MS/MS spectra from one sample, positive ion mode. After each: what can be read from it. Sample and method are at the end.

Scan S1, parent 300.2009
89.0598 = 999 "C4H9O2+"; 86.0965 = 610; 133.0859 = 587 "C6H13O3+ (loss of C6H17NO4)"; 248.9399 = 351
283.1747 = 328 "C12H27O7+ (loss of NH3)"; 204.9331 = 227; 123.1168 = 152 "C9H15+ (loss of C3H15NO7)"; 276.9554 = 151
230.9298 = 150; 177.1120 = 142; 222.9442 = 104; 186.9227 = 84
294.9648 = 78; 236.9216 = 71; 176.9387 = 67; 232.9285 = 67
202.9547 = 67; 81.0703 = 61 "C6H9+"; 158.9279 = 52; 254.9322 = 47
258.9251 = 46; 272.9444 = 43; 266.9506 = 42; 220.9653 = 41
-> Composition C12H30NO7+; not identified further. Estimated probability 0.92. Eluted at 2.4 min.

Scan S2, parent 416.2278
216.1232 = 999 "C10H18NO4+"; 123.1168 = 364 "C9H15+"; 416.2279 = 302 "precursor"; 159.0652 = 293 "C7H11O4+"
81.0700 = 110 "C6H9+"; 202.1073 = 100 "C9H16NO4+"; 102.0913 = 98 "C5H12NO+"; 84.0809 = 83 "C5H10N+"
115.0389 = 69 "C5H7O3+"; 99.0440 = 62 "C5H7O2+"; 176.0917 = 47 "C7H14NO4+"; 217.1265 = 46
242.1386 = 41 "C12H20NO4+ (loss of C8H14O4)"
-> C20H34NO8+; most likely C20H33NO8 as [M+H]+. No structure assigned. Estimated probability 0.95. Eluted at 2.7 min.

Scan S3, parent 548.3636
89.0598 = 999 "C4H9O2+"; 133.0860 = 729 "C6H13O3+"; 177.1123 = 196 "C8H17O4+"; 87.0442 = 93 "C4H7O2+"
503.3057 = 68 "C22H47O12+ (loss of C2H7N)"; 131.0704 = 41 "C6H11O3+"
-> C24H54NO12+; most likely C24H50O12 as [M+NH4]+. No structure assigned. Likely class: Organooxygen compounds. Estimated probability 0.95. Eluted at 2.9 min.
Ranked candidates for C24H50O12 [M+NH4]+: CCOCCOCCOCCOCCOCCOCCOCCOCCOCCOCCOCCO (in silico) 13%; something else 87%

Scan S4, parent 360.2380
360.2382 = 999 "precursor"; 102.0914 = 917 "C5H12NO+"; 146.1175 = 638 "C7H16NO2+"; 159.0653 = 327 "C7H11O4+"
123.1168 = 299 "C9H15+"; 62.0605 = 138 "C2H8NO+"; 81.0701 = 95 "C6H9+"; 318.9042 = 89
314.8809 = 80; 336.9141 = 78; 106.0863 = 74 "C4H12NO2+"; 99.0442 = 69 "C5H7O2+"
84.0808 = 68 "C5H10N+"; 115.0393 = 49 "C5H7O3+"
-> C18H34NO6+; most likely C18H33NO6 as [M+H]+. No structure assigned. Estimated probability 0.97. Eluted at 2.5 min.
Ranked candidates for C18H33NO6 [M+H]+: COC(=O)CCC(=O)OC1CC(C)(C)N(OCC(C)(C)O)C(C)(C)C1 4%; CC(C)(O)CON1C(C)(C)CC(OC(=O)CCCC(=O)O)CC1(C)C 3%; CC1(C)CC(O)CC(C)(C)N1CCOCCOC(=O)CCCC(=O)O (in silico) 3%; something else 90%

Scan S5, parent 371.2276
89.0598 = 999 "C4H9O2+ (*CCOCCO)"; 133.0859 = 484 "C6H13O3+ (*CCOCCOCCO)"; 177.1122 = 103 "C8H17O4+ (*CCOCCOCCOCCO)"; 87.0442 = 41 "C4H7O2+"
-> Octaethylene glycol, OCCOCCOCCOCCOCCOCCOCCOCCO; C16H34O9, [M+H]+. No standard was run. Likely class: Organooxygen compounds. Estimated probability 0.92. Eluted at 2.4 min.
Ranked candidates for C16H34O9 [M+H]+: Octaethylene glycol, OCCOCCOCCOCCOCCOCCOCCOCCO 92%; something else 8%

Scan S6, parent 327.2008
89.0598 = 999 "C4H9O2+ (*CCOCCO)"; 133.0861 = 541 "C6H13O3+ (*CCOCCOCCO)"; 298.9371 = 115; 177.1123 = 92 "C8H17O4+ (*CCOCCOCCOCCO)"
226.9162 = 83; 286.9319 = 70; 304.9020 = 61; 283.1756 = 51 "C12H27O7+ (loss of C2H4O)"
290.9037 = 43
-> heptaethylene glycol, OCCOCCOCCOCCOCCOCCOCCO; C14H30O8, [M+H]+. No standard was run. Likely class: Organooxygen compounds. Estimated probability 0.96. Eluted at 3.0 min.
Ranked candidates for C14H30O8 [M+H]+: heptaethylene glycol, OCCOCCOCCOCCOCCOCCOCCO 96%; something else 4%

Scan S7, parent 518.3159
103.0391 = 999 "C4H7O3+"; 89.0599 = 763 "C4H9O2+"; 133.0858 = 689 "C6H13O3+"; 87.0440 = 325 "C4H7O2+"
177.1130 = 139 "C8H17O4+"; 473.2583 = 114 "C20H41O12+ (loss of C2H7N)"; 131.0699 = 97 "C6H11O3+"; 235.1185 = 85 "C10H19O6+"
191.0929 = 74; 273.9566 = 70; 97.9641 = 68; 185.7762 = 67
197.9928 = 67; 244.1185 = 64 "C11H18NO5+"; 87.0838 = 59
-> C22H48NO12+; most likely C22H44O12 as [M+NH4]+. No structure assigned. Likely class: Carboxylic acids and derivatives. Estimated probability 0.92. Eluted at 2.8 min.
Ranked candidates for C22H44O12 [M+NH4]+: CCOC(=O)COCCOCCOCCOCCOCCOCCOCCOCCOCCO (in silico) 20%; COC(=O)CCOCCOCCOCCOCCOCCOCCOCCOCCOCCO 3%; something else 77%

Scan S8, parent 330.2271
130.1227 = 999 "C7H16NO+"; 330.2272 = 855 "precursor"; 123.1168 = 358 "C9H15+"; 230.1387 = 299 "C11H20NO4+ (loss of C6H12O)"
90.0914 = 131 "C4H12NO+"; 81.0700 = 107 "C6H9+"; 84.0809 = 74 "C5H10N+"; 173.0810 = 66 "C8H13O4+ (loss of C9H19NO)"
190.1073 = 66 "C8H16NO4+ (loss of C9H16O)"; 156.1384 = 44 "C9H18NO+ (loss of C8H14O4)"
-> C17H32NO5+; most likely C17H31NO5 as [M+H]+. No structure assigned. Estimated probability 0.98. Eluted at 2.4 min.

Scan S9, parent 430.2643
103.0391 = 999 "C4H7O3+"; 89.0597 = 709 "C4H9O2+"; 133.0860 = 469 "C6H13O3+"; 87.0441 = 453 "C4H7O2+"
385.2070 = 447 "C16H33O10+ (loss of C2H7N)"; 177.1122 = 179 "C8H17O4+"; 306.8951 = 109; 147.0653 = 82 "C6H11O4+"
131.0703 = 72 "C6H11O3+"; 204.9319 = 58; 191.0912 = 57 "C8H15O5+"; 159.9134 = 54
157.0493 = 51 "C7H9O4+"; 75.9352 = 45
-> C18H40NO10+; most likely C18H36O10 as [M+NH4]+. No structure assigned. Estimated probability 0.92. Eluted at 2.4 min.
Ranked candidates for C18H36O10 [M+NH4]+: CCOC(=O)COCCOCCOCCOCCOCCOCCOCCO 35%; COC(=O)CCOCCOCCOCCOCCOCCOCCOCCO 13%; something else 52%

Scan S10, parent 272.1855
58.0656 = 999 "C3H8N+"; 272.1854 = 835 "precursor"; 123.1168 = 260 "C9H15+ (loss of C5H11NO4)"; 140.1434 = 90 "C9H18N+ (loss of C5H8O4)"
81.0701 = 85 "C6H9+ (loss of C8H17NO4)"; 84.0809 = 66 "C5H10N+ (loss of C9H16O4)"; 115.0390 = 60 "C5H7O3+ (loss of C9H19NO)"; 192.9105 = 58
84.9598 = 56
-> C14H26NO4+; most likely C14H25NO4 as [M+H]+. No structure assigned. Likely class: Fatty Acyls. Estimated probability 0.96. Eluted at 2.2 min.
Ranked candidates for C14H25NO4 [M+H]+: COC(=O)CCC(=O)OC1CC(C)(C)NC(C)(C)C1 25%; CC1(C)CC(OC(=O)CCCC(=O)O)CC(C)(C)N1 23%; CC(CC(=O)OC1CC(C)(C)NC(C)(C)C1)C(=O)O 4%; something else 48%

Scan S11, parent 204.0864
126.0549 = 999 "C6H8NO2+ (loss of C2H6O3)"; 84.0445 = 549 "C4H6NO+ (loss of C4H8O4)"; 84.9599 = 382; 60.0449 = 247 "C2H6NO+ (loss of C6H8O4)"
185.1373 = 177; 200.9470 = 159; 191.9419 = 149; 95.0493 = 140 "C6H7O+ (loss of C2H7NO4)"
90.9767 = 129; 163.0030 = 112; 56.9653 = 103; 144.0654 = 102 "C6H10NO3+ (loss of C2H4O2)"
138.0552 = 93 "C7H8NO2+ (loss of CH6O3)"; 163.9402 = 85; 162.0082 = 80; 180.9604 = 54
102.9702 = 51; 183.0779 = 51; 186.1494 = 49; 97.0284 = 49 "C5H5O2+ (loss of C3H9NO3)"
175.0273 = 48; 98.0599 = 48 "C5H8NO+ (loss of C3H6O4)"; 186.0754 = 46 "C8H12NO4+ (loss of H2O)"; 128.9510 = 45
146.9613 = 45; 96.0445 = 44 "C5H6NO+ (loss of C3H8O4)"; 186.1121 = 43; 157.0171 = 42
-> Composition C8H14NO5+; not identified further. Estimated probability 1.00. Eluted at 2.1 min.

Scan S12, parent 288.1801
74.0603 = 999 "C3H8NO+"; 288.1801 = 442 "precursor"; 100.0757 = 149 "C5H10NO+ (loss of C9H16O4)"; 156.1384 = 133 "C9H18NO+ (loss of C5H8O4)"
90.9767 = 102; 123.1169 = 79 "C9H15+ (loss of C5H11NO5)"; 58.0656 = 71 "C3H8N+"; 72.0811 = 58 "C4H10N+"
56.0500 = 40 "C3H6N+"
-> C14H26NO5+; most likely C14H25NO5 as [M+H]+. No structure assigned. Estimated probability 0.99. Eluted at 2.9 min.
Ranked candidates for C14H25NO5 [M+H]+: COC(=O)CCC(=O)OC1CC(C)(C)N(O)C(C)(C)C1 16%; CC1(C)CC(OC(=O)CCCC(=O)O)CC(C)(C)N1O (in silico) 11%; CC(CC(=O)O)C(=O)OC1CC(C)(C)N(O)C(C)(C)C1 4%; something else 69%

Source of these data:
Acquired on: Q Exactive
Study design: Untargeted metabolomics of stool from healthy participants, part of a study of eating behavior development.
Method: C18 RP-UHPLC, Q Exactive, positive mode
Run type: blank
Study: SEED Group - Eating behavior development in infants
Keywords: Metabolomics
Accession: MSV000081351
